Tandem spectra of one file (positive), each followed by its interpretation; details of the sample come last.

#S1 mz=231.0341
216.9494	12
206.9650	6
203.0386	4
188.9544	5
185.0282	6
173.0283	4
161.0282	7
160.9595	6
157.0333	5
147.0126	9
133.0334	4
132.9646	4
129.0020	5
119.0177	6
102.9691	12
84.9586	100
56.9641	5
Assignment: No annotation. RT 0.8 min.

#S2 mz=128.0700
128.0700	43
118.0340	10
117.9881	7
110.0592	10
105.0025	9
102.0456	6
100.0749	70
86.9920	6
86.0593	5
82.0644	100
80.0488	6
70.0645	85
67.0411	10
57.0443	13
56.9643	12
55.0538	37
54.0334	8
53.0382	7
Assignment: Not annotated. RT 0.8 min.

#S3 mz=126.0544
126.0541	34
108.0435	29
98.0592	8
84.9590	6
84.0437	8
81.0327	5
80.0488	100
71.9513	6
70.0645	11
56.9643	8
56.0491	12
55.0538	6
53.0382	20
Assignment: Likely formula C6H7NO2 ([M+H]+, ion C6H8NO2+). RT 0.8 min.
Possible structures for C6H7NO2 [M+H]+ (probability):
0.11 4-Aminocatechol, Nc1ccc(O)c(O)c1
0.04 4-iminocyclohexa-1,5-diene-1,3-diol, N=C1C=CC(O)=CC1O
0.03 3-aminobenzene-1,2-diol, Nc1cccc(O)c1O
0.82 not listed
Assigned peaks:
53.0382 = C4H5+
55.0538 = C4H7+
56.0491 = C3H6N+
70.0645 = C4H8N+
80.0488 = C5H6N+
81.0327 = C5H5O+
84.0437 = C4H6NO+
98.0592 = C5H8NO+
108.0435 = C6H6NO+
126.0541 = C6H8NO2+ precursor

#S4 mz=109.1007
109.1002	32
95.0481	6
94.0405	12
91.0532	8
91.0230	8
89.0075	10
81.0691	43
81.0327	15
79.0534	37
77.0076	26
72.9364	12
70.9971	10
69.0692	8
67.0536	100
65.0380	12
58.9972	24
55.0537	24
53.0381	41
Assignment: Ion formula C8H13+; adduct and structure open. RT 0.9 min.
Assigned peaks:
53.0381 = C4H5+
55.0537 = C4H7+
65.0380 = C5H5+
67.0536 = C5H7+
69.0692 = C5H9+
79.0534 = C6H7+
81.0691 = C6H9+
109.1002 = C8H13+ precursor

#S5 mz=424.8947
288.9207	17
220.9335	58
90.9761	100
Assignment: No confident match or formula. RT 0.9 min.

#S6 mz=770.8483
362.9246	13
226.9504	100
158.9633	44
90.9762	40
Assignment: Unknown. RT 0.9 min.

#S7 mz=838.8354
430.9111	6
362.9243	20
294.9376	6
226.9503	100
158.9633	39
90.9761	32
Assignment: Unassigned. RT 0.9 min.

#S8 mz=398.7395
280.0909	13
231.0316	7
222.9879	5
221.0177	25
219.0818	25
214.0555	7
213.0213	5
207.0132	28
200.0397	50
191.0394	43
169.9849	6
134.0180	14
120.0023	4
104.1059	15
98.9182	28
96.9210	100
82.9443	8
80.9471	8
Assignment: No confident match or formula. RT 1.0 min.

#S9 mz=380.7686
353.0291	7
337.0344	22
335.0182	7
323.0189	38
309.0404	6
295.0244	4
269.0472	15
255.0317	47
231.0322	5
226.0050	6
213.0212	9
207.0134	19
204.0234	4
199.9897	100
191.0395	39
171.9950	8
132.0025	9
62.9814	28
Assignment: No annotation. RT 1.0 min.

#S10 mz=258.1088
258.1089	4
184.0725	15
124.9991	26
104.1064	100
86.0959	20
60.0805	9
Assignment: Level 2: Glycero-3-phosphocholine | C8H20NO6P | [M+H]+ | C[N+](C)(C)CCOP(=O)([O-])OCC(O)CO. RT 1.0 min.
Assigned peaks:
60.0805 = C3H10N+
86.0959 = C5H12N+
104.1064 = C5H14NO+
124.9991 = C2H6O4P+
184.0725 = C5H15NO4P+
258.1089 = C8H21NO6P+ precursor

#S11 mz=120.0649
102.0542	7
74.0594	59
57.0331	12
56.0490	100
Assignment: Likely formula C4H9NO3 ([M+H]+, ion C4H10NO3+). Likely class: Carboxylic acids and derivatives. RT 1.0 min.
Possible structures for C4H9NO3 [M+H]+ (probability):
0.16 threonine, CC(O)C(N)C(=O)O
0.84 not listed
Assigned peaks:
56.0490 = C3H6N+
57.0331 = C3H5O+
74.0594 = C3H8NO+
102.0542 = C4H8NO2+

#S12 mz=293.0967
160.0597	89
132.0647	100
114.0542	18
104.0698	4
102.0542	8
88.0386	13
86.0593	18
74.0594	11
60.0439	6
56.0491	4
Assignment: Putatively EDTA (C10H16N2O8, [M+H]+): O=C(O)CN(CCN(CC(=O)O)CC(=O)O)CC(=O)O. (Carboxylic acids and derivatives). RT 1.0 min.
Assigned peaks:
56.0491 = C3H6N+
60.0439 = C2H6NO+
74.0594 = C3H8NO+
86.0593 = C4H8NO+
88.0386 = C3H6NO2+
102.0542 = C4H8NO2+
104.0698 = C4H10NO2+
114.0542 = C5H8NO2+
132.0647 = C5H10NO3+
160.0597 = C6H10NO4+

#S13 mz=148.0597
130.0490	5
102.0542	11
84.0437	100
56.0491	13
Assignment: C5H9NO4, seen as [M+H]+. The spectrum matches glutamic acid, NC(CCC(=O)O)C(=O)O (MSI level 2). RT 1.0 min.
Assigned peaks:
56.0491 = C3H6N+
84.0437 = C4H6NO+
102.0542 = C4H8NO2+
130.0490 = C5H8NO3+

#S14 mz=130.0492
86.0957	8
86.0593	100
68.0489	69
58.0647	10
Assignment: Ion formula C5H8NO3+; adduct and structure open. RT 1.0 min.
Assigned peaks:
58.0647 = C3H8N+
68.0489 = C4H6N+
86.0593 = C4H8NO+

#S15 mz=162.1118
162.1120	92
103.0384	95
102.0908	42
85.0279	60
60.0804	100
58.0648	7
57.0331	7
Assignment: Ion formula C7H16NO3+; adduct and structure open. Likely class: Organonitrogen compounds. RT 1.0 min.
Assigned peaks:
57.0331 = C3H5O+
58.0648 = C3H8N+
60.0804 = C3H10N+
85.0279 = C4H5O2+
102.0908 = C5H12NO+
103.0384 = C4H7O3+
162.1120 = C7H16NO3+ precursor

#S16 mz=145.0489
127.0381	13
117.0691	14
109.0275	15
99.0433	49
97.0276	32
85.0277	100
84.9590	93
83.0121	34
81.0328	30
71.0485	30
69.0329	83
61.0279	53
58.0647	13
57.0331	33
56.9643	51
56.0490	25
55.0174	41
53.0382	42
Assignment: Ion formula C6H9O4+; adduct and structure open. RT 1.1 min.
Assigned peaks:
53.0382 = C4H5+
55.0174 = C3H3O+
57.0331 = C3H5O+
61.0279 = C2H5O2+
69.0329 = C4H5O+
71.0485 = C4H7O+
81.0328 = C5H5O+
83.0121 = C4H3O2+
85.0277 = C4H5O2+
97.0276 = C5H5O2+
99.0433 = C5H7O2+
109.0275 = C6H5O2+
127.0381 = C6H7O3+

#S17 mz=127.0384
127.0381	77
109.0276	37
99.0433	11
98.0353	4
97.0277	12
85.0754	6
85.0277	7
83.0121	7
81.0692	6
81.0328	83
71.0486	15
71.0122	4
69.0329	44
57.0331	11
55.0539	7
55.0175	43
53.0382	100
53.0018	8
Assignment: Ion formula C6H7O3+; adduct and structure open. RT 1.1 min.
Assigned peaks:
53.0018 = C3HO+
53.0382 = C4H5+
55.0175 = C3H3O+
55.0539 = C4H7+
57.0331 = C3H5O+
69.0329 = C4H5O+
71.0122 = C3H3O2+
71.0486 = C4H7O+
81.0328 = C5H5O+
83.0121 = C4H3O2+
85.0277 = C4H5O2+
97.0277 = C5H5O2+
99.0433 = C5H7O2+
109.0276 = C6H5O2+
127.0381 = C6H7O3+ precursor

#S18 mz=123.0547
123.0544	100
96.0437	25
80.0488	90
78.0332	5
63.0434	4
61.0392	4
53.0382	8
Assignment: [M+H]+, C6H6N2O, NC(=O)c1cccnc1, Nicotinamide [level 2]. Class: Organoheterocyclic compounds > Pyridines and derivatives. RT 1.1 min.
Assigned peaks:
53.0382 = C4H5+
78.0332 = C5H4N+
80.0488 = C5H6N+
96.0437 = C5H6NO+
123.0544 = C6H7N2O+ precursor

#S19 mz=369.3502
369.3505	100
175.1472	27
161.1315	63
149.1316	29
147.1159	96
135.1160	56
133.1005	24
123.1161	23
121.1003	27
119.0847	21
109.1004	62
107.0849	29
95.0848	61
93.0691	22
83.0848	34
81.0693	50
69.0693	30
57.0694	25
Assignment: Ion formula C27H45+; adduct and structure open. Likely class: Steroids and steroid derivatives. RT 1.1 min.
Assigned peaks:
57.0694 = C4H9+
69.0693 = C5H9+
81.0693 = C6H9+
83.0848 = C6H11+
93.0691 = C7H9+
95.0848 = C7H11+
107.0849 = C8H11+
109.1004 = C8H13+
119.0847 = C9H11+
121.1003 = C9H13+
123.1161 = C9H15+
133.1005 = C10H13+
135.1160 = C10H15+
147.1159 = C11H15+
149.1316 = C11H17+
161.1315 = C12H17+
175.1472 = C13H19+
369.3505 = C27H45+ precursor

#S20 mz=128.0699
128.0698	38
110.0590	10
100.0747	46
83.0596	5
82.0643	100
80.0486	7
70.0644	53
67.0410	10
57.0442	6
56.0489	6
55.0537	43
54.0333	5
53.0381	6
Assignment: Ion formula C6H10NO2+; adduct and structure open. RT 1.1 min.
Assigned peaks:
53.0381 = C4H5+
54.0333 = C3H4N+
55.0537 = C4H7+
56.0489 = C3H6N+
70.0644 = C4H8N+
80.0486 = C5H6N+
82.0643 = C5H8N+
100.0747 = C5H10NO+
110.0590 = C6H8NO+
128.0698 = C6H10NO2+ precursor

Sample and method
Species: Homo sapiens
MS platform: Orbitrap Fusion Lumos
Sample: extract: cold ethanol protein precipitation; group: suite 3 material B; method: C18 HSS T3, positive mode; material: plasma (NIST RM 8231 suite)
Title: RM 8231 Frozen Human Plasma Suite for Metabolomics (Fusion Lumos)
